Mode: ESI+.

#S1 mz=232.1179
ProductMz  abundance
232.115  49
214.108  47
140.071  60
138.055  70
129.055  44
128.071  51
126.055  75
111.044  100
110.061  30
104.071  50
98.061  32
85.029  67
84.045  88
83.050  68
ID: Ion formula C10H18NO5+; adduct and structure open. Estimated probability 1.00. RT 1.0 min.
Fragment ions: m/z 83.050 C5H7O+; m/z 84.045 C4H6NO+; m/z 85.029 C4H5O2+; m/z 98.061 C5H8NO+; m/z 104.071 C4H10NO2+; m/z 110.061 C6H8NO+; m/z 111.044 C6H7O2+; m/z 126.055 C6H8NO2+; m/z 128.071 C6H10NO2+; m/z 129.055 C6H9O3+; m/z 138.055 C7H8NO2+ loss of C3H10O3; m/z 140.071 C7H10NO2+ loss of C3H8O3; m/z 214.108 C10H16NO4+ loss of H2O

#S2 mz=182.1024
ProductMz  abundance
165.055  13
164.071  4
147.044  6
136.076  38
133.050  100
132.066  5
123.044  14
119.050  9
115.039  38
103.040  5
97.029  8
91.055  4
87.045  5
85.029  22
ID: Ion C6H16NO5+, likely [M+NH4]+ of C6H12O5; structure open. Estimated probability 0.97. RT 0.9 min.
Fragment ions: m/z 85.029 C4H5O2+ loss of C2H11NO3; m/z 87.045 C4H7O2+ loss of C2H9NO3; m/z 97.029 C5H5O2+ loss of CH11NO3; m/z 103.040 C4H7O3+ loss of C2H9NO2; m/z 115.039 C5H7O3+ loss of CH9NO2; m/z 133.050 C5H9O4+ loss of CH7NO

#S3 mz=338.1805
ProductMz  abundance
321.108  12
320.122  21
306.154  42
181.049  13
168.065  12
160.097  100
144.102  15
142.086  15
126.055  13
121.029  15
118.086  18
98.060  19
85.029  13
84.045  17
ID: Ion C14H28NO8+, likely [M+H]+ of C14H27NO8; structure open. Likely class: Organooxygen compounds. Estimated probability 0.96. RT 1.1 min.
Fragment ions: m/z 84.045 C4H6NO+; m/z 85.029 C4H5O2+; m/z 98.060 C5H8NO+; m/z 118.086 C5H12NO2+; m/z 121.029 C7H5O2+; m/z 126.055 C6H8NO2+; m/z 142.086 C7H12NO2+; m/z 144.102 C7H14NO2+; m/z 160.097 C7H14NO3+; m/z 168.065 C8H10NO3+; m/z 181.049 C9H9O4+

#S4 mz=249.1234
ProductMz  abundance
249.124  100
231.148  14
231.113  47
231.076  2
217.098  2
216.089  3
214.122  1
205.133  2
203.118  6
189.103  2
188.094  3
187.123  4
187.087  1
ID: Ion formula C13H17N2O3+; adduct and structure open. Estimated probability 0.99. RT 0.6 min.
Fragment ions: m/z 187.123 C12H15N2+ loss of CH2O3; m/z 189.103 C11H13N2O+ loss of C2H4O2; m/z 203.118 C12H15N2O+ loss of CH2O2; m/z 231.113 C13H15N2O2+ loss of H2O; m/z 249.124 C13H17N2O3+ (precursor)

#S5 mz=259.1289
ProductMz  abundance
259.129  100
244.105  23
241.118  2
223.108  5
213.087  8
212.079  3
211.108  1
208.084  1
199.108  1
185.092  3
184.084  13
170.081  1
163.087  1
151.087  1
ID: Ion C11H19N2O5+, likely [M+H]+ of C11H18N2O5; structure open. Estimated probability 1.00. RT 0.8 min.
Fragment ions: m/z 151.087 C8H11N2O+; m/z 163.087 C9H11N2O+ loss of C2H8O4; m/z 170.081 C8H12NO3+ loss of C3H7NO2; m/z 184.084 C8H12N2O3+•; m/z 185.092 C8H13N2O3+ loss of C3H6O2; m/z 199.108 C9H15N2O3+ loss of C2H4O2; m/z 211.108 C10H15N2O3+ loss of CH4O2; m/z 212.079 C9H12N2O4+•; m/z 213.087 C9H13N2O4+ loss of C2H6O; m/z 223.108 C11H15N2O3+ loss of 2 H2O; m/z 241.118 C11H17N2O4+ loss of H2O; m/z 244.105 C10H16N2O5+•; m/z 259.129 C11H19N2O5+ (precursor)
Possible structures for C11H18N2O5 [M+H]+ (probability): 0.29 aplysiapalythine C, CN=C1CC(O)(CO)CC(NCC(=O)O)=C1OC; 0.06 COC1=C(NC=C(O)CO)CC(O)(CO)CC1=N (in silico); 0.65 not listed

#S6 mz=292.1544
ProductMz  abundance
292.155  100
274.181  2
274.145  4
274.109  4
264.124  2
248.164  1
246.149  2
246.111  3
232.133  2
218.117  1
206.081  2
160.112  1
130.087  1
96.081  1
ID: Ion formula C16H22NO4+; adduct and structure open. Estimated probability 0.98. RT 0.6 min.
Fragment ions: m/z 96.081 C6H10N+; m/z 130.087 C6H12NO2+; m/z 160.112 C11H14N+; m/z 206.081 C11H12NO3+ loss of C5H10O; m/z 218.117 C13H16NO2+ loss of C3H6O2; m/z 246.149 C15H20NO2+ loss of CH2O2; m/z 264.124 C14H18NO4+ loss of C2H4; m/z 274.145 C16H20NO3+ loss of H2O; m/z 292.155 C16H22NO4+ (precursor)

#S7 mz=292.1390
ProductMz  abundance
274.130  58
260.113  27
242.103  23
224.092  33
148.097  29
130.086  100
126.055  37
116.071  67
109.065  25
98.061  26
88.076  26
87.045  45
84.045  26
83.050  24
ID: Ion formula C12H22NO7+; adduct and structure open. Estimated probability 0.99. RT 0.9 min.
Fragment ions: m/z 83.050 C5H7O+; m/z 84.045 C4H6NO+; m/z 87.045 C4H7O2+; m/z 88.076 C4H10NO+; m/z 98.061 C5H8NO+; m/z 109.065 C7H9O+; m/z 116.071 C5H10NO2+; m/z 126.055 C6H8NO2+; m/z 130.086 C6H12NO2+; m/z 148.097 C6H14NO3+; m/z 224.092 C11H14NO4+ loss of CH8O3; m/z 242.103 C11H16NO5+ loss of CH6O2; m/z 260.113 C11H18NO6+ loss of CH4O; m/z 274.130 C12H20NO6+ loss of H2O

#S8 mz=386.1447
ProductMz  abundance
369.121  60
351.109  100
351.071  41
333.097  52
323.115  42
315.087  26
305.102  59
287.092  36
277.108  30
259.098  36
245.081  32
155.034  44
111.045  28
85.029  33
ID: Ion C17H24NO9+, likely [M+NH4]+ of C17H20O9; structure open. Estimated probability 0.94. RT 0.7 min.
Fragment ions: m/z 85.029 C4H5O2+; m/z 111.045 C6H7O2+; m/z 155.034 C7H7O4+; m/z 259.098 C15H15O4+; m/z 277.108 C15H17O5+; m/z 287.092 C16H15O5+ loss of CH9NO4; m/z 305.102 C16H17O6+ loss of CH7NO3; m/z 315.087 C17H15O6+ loss of H9NO3; m/z 333.097 C17H17O7+ loss of 2 H2O + NH3; m/z 351.109 C17H19O8+ loss of H2O + NH3

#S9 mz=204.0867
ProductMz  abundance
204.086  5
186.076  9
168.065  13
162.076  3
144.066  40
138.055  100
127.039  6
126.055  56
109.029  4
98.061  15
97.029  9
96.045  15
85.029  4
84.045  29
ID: Ion formula C8H14NO5+; adduct and structure open. May be an in-source fragment. Estimated probability 1.00. RT 0.7 min.
Fragment ions: m/z 84.045 C4H6NO+; m/z 96.045 C5H6NO+; m/z 97.029 C5H5O2+; m/z 98.061 C5H8NO+; m/z 109.029 C6H5O2+ loss of C2H9NO3; m/z 126.055 C6H8NO2+ loss of C2H6O3; m/z 127.039 C6H7O3+ loss of C2H7NO2; m/z 138.055 C7H8NO2+ loss of CH6O3; m/z 144.066 C6H10NO3+ loss of C2H4O2; m/z 168.065 C8H10NO3+ loss of 2 H2O; m/z 186.076 C8H12NO4+ loss of H2O; m/z 204.086 C8H14NO5+ (precursor)

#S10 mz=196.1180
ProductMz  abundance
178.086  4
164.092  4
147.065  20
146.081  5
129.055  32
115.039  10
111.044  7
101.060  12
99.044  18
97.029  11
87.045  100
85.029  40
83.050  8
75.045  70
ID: Ion C7H18NO5+, likely [M+NH4]+ of C7H14O5; structure open. Estimated probability 0.97. RT 0.9 min.
Fragment ions: m/z 75.045 C3H7O2+; m/z 83.050 C5H7O+; m/z 85.029 C4H5O2+; m/z 87.045 C4H7O2+; m/z 97.029 C5H5O2+ loss of C2H13NO3; m/z 99.044 C5H7O2+ loss of C2H11NO3; m/z 101.060 C5H9O2+ loss of C2H9NO3; m/z 111.044 C6H7O2+ loss of CH11NO3; m/z 115.039 C5H7O3+ loss of C2H11NO2; m/z 129.055 C6H9O3+ loss of CH9NO2; m/z 147.065 C6H11O4+ loss of CH7NO
Possible structures for C7H14O5 [M+NH4]+ (probability): 0.04 2-(dimethoxymethyl)oxolane-3,4-diol, COC(OC)C1OCC(O)C1O; 0.03 5-(hydroxymethyl)-2,4-dimethoxyoxolan-3-ol, COC1OC(CO)C(OC)C1O; 0.03 2-(hydroxymethyl)-4,5-dimethoxyoxolan-3-ol, COC1OC(CO)C(O)C1OC; 0.90 not listed

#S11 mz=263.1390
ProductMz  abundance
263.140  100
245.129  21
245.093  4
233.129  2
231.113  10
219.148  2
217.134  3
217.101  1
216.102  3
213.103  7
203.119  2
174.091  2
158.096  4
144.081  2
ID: Ion formula C14H19N2O3+; adduct and structure open. Estimated probability 0.99. RT 0.7 min.
Fragment ions: m/z 144.081 C10H10N+; m/z 158.096 C11H12N+; m/z 174.091 C11H12NO+ loss of C3H7NO2; m/z 203.119 C12H15N2O+ loss of C2H4O2; m/z 213.103 C13H13N2O+ loss of CH6O2; m/z 216.102 C13H14NO2+ loss of CH5NO; m/z 217.134 C13H17N2O+ loss of CH2O2; m/z 231.113 C13H15N2O2+ loss of CH4O; m/z 233.129 C13H17N2O2+ loss of CH2O; m/z 245.129 C14H17N2O2+ loss of H2O; m/z 263.140 C14H19N2O3+ (precursor)

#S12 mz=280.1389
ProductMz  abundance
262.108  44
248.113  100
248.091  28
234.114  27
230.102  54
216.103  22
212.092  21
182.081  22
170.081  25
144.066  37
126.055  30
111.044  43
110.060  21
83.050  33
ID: Ion formula C11H22NO7+; adduct and structure open. Another ion of the same compound would help confirm this. Estimated probability 0.98. RT 1.0 min.
Fragment ions: m/z 83.050 C5H7O+; m/z 110.060 C6H8NO+; m/z 111.044 C6H7O2+; m/z 126.055 C6H8NO2+; m/z 144.066 C6H10NO3+; m/z 170.081 C8H12NO3+; m/z 182.081 C9H12NO3+ loss of C2H10O4; m/z 212.092 C10H14NO4+ loss of CH8O3; m/z 230.102 C10H16NO5+ loss of CH6O2; m/z 248.113 C10H18NO6+ loss of CH4O

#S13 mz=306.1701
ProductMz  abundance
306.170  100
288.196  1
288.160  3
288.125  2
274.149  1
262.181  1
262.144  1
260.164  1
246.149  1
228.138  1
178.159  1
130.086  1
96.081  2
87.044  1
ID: Ion formula C17H24NO4+; adduct and structure open. Estimated probability 0.99. RT 0.7 min.
Fragment ions: m/z 87.044 C4H7O2+; m/z 96.081 C6H10N+; m/z 130.086 C6H12NO2+; m/z 178.159 C12H20N+; m/z 228.138 C15H18NO+ loss of C2H6O3; m/z 246.149 C15H20NO2+ loss of C2H4O2; m/z 262.144 C15H20NO3+ loss of C2H4O; m/z 262.181 C16H24NO2+ loss of CO2; m/z 288.160 C17H22NO3+ loss of H2O; m/z 306.170 C17H24NO4+ (precursor)

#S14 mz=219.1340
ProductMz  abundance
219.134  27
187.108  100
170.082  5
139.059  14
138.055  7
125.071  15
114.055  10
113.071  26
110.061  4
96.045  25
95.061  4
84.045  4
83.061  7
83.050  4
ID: Ion formula C9H19N2O4+; adduct and structure open. Estimated probability 1.00. RT 0.9 min.
Fragment ions: m/z 83.050 C5H7O+; m/z 83.061 C4H7N2+; m/z 84.045 C4H6NO+; m/z 96.045 C5H6NO+; m/z 110.061 C6H8NO+; m/z 113.071 C5H9N2O+; m/z 114.055 C5H8NO2+; m/z 125.071 C6H9N2O+ loss of C3H10O3; m/z 138.055 C7H8NO2+ loss of C2H11NO2; m/z 170.082 C8H12NO3+ loss of CH7NO; m/z 187.108 C8H15N2O3+ loss of CH4O; m/z 219.134 C9H19N2O4+ (precursor)

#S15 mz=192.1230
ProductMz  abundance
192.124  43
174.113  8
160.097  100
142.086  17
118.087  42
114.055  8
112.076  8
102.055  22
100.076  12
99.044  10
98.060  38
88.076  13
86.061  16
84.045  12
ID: Ion formula C8H18NO4+; adduct and structure open. Estimated probability 1.00. RT 0.7 min.
Fragment ions: m/z 84.045 C4H6NO+; m/z 86.061 C4H8NO+; m/z 88.076 C4H10NO+; m/z 98.060 C5H8NO+ loss of C3H10O3; m/z 99.044 C5H7O2+ loss of C3H11NO2; m/z 100.076 C5H10NO+ loss of C3H8O3; m/z 102.055 C4H8NO2+ loss of C4H10O2; m/z 112.076 C6H10NO+ loss of C2H8O3; m/z 114.055 C5H8NO2+ loss of C3H10O2; m/z 118.087 C5H12NO2+ loss of C3H6O2; m/z 142.086 C7H12NO2+ loss of CH6O2; m/z 160.097 C7H14NO3+ loss of CH4O; m/z 174.113 C8H16NO3+ loss of H2O; m/z 192.124 C8H18NO4+ (precursor)

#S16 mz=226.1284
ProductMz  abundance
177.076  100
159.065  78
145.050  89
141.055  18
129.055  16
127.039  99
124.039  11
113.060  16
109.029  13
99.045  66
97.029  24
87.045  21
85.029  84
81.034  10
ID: Ion C8H20NO6+, likely [M+NH4]+ of C8H16O6; structure open. Estimated probability 0.99. RT 1.0 min.
Fragment ions: m/z 81.034 C5H5O+; m/z 85.029 C4H5O2+; m/z 87.045 C4H7O2+; m/z 97.029 C5H5O2+; m/z 99.045 C5H7O2+; m/z 109.029 C6H5O2+; m/z 113.060 C6H9O2+; m/z 127.039 C6H7O3+ loss of C2H13NO3; m/z 129.055 C6H9O3+ loss of C2H11NO3; m/z 141.055 C7H9O3+ loss of CH11NO3; m/z 145.050 C6H9O4+ loss of C2H11NO2; m/z 159.065 C7H11O4+ loss of CH9NO2; m/z 177.076 C7H13O5+ loss of CH7NO

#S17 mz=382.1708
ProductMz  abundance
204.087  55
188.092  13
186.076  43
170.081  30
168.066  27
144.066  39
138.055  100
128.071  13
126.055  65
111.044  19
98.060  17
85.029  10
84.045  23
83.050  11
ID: Ion C15H28NO10+, likely [M+H]+ of C15H27NO10; structure open. Likely class: Organooxygen compounds. Estimated probability 0.96. RT 0.9 min.
Fragment ions: m/z 83.050 C5H7O+; m/z 84.045 C4H6NO+; m/z 85.029 C4H5O2+; m/z 98.060 C5H8NO+; m/z 111.044 C6H7O2+; m/z 126.055 C6H8NO2+; m/z 128.071 C6H10NO2+; m/z 138.055 C7H8NO2+; m/z 144.066 C6H10NO3+; m/z 168.066 C8H10NO3+; m/z 170.081 C8H12NO3+; m/z 186.076 C8H12NO4+; m/z 188.092 C8H14NO4+; m/z 204.087 C8H14NO5+

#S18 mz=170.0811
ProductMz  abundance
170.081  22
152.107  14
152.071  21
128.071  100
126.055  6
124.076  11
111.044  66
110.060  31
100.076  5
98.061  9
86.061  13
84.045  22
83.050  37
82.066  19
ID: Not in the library, but it fragments like 2-Acetamidophenol (CC(=O)Nc1ccccc1O) offset by +18.0106 = +H2O. Ion formula C8H12NO3+. Treat the relationship as a lead only. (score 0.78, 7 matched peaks). RT 1.0 min.
Fragment ions: m/z 82.066 C5H8N+ loss of C3H4O3; m/z 83.050 C5H7O+ loss of C3H5NO2; m/z 98.061 C5H8NO+ loss of C3H4O2; m/z 100.076 C5H10NO+ loss of C3H2O2; m/z 110.060 C6H8NO+ loss of C2H4O2; m/z 111.044 C6H7O2+ loss of C2H5NO; m/z 128.071 C6H10NO2+ loss of C2H2O; m/z 152.071 C8H10NO2+ loss of H2O; m/z 170.081 C8H12NO3+ (precursor)

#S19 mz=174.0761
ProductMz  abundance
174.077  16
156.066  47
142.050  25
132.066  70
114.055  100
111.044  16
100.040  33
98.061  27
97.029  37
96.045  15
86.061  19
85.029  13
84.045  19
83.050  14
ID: Ion formula C7H12NO4+; adduct and structure open. Estimated probability 1.00. RT 1.0 min.
Fragment ions: m/z 83.050 C5H7O+ loss of C2H5NO3; m/z 84.045 C4H6NO+ loss of C3H6O3; m/z 85.029 C4H5O2+ loss of C3H7NO2; m/z 86.061 C4H8NO+ loss of C3H4O3; m/z 96.045 C5H6NO+ loss of C2H6O3; m/z 97.029 C5H5O2+ loss of C2H7NO2; m/z 98.061 C5H8NO+ loss of C2H4O3; m/z 100.040 C4H6NO2+ loss of C3H6O2; m/z 111.044 C6H7O2+ loss of CH5NO2; m/z 114.055 C5H8NO2+ loss of C2H4O2; m/z 132.066 C5H10NO3+ loss of C2H2O; m/z 142.050 C6H8NO3+ loss of CH4O; m/z 156.066 C7H10NO3+ loss of H2O; m/z 174.077 C7H12NO4+ (precursor)

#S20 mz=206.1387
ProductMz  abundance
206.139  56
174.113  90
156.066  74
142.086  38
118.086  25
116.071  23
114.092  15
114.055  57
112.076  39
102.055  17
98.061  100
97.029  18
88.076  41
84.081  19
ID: Ion formula C9H20NO4+; adduct and structure open. Estimated probability 0.94. RT 1.0 min.
Fragment ions: m/z 84.081 C5H10N+; m/z 88.076 C4H10NO+; m/z 97.029 C5H5O2+; m/z 98.061 C5H8NO+; m/z 102.055 C4H8NO2+; m/z 112.076 C6H10NO+ loss of C3H10O3; m/z 114.092 C6H12NO+ loss of C3H8O3; m/z 116.071 C5H10NO2+ loss of C4H10O2; m/z 118.086 C5H12NO2+ loss of C4H8O2; m/z 142.086 C7H12NO2+ loss of C2H8O2; m/z 174.113 C8H16NO3+ loss of CH4O; m/z 206.139 C9H20NO4+ (precursor)

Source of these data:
Source given for the study: environmental samples
Mass spectrometer: Q Exactive
Preparation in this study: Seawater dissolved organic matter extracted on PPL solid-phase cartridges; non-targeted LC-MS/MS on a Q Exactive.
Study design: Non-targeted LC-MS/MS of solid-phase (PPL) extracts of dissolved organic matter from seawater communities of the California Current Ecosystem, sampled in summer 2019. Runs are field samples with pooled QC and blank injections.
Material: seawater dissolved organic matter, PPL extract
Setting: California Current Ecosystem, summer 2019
Extract: PPL solid-phase extraction
Dataset: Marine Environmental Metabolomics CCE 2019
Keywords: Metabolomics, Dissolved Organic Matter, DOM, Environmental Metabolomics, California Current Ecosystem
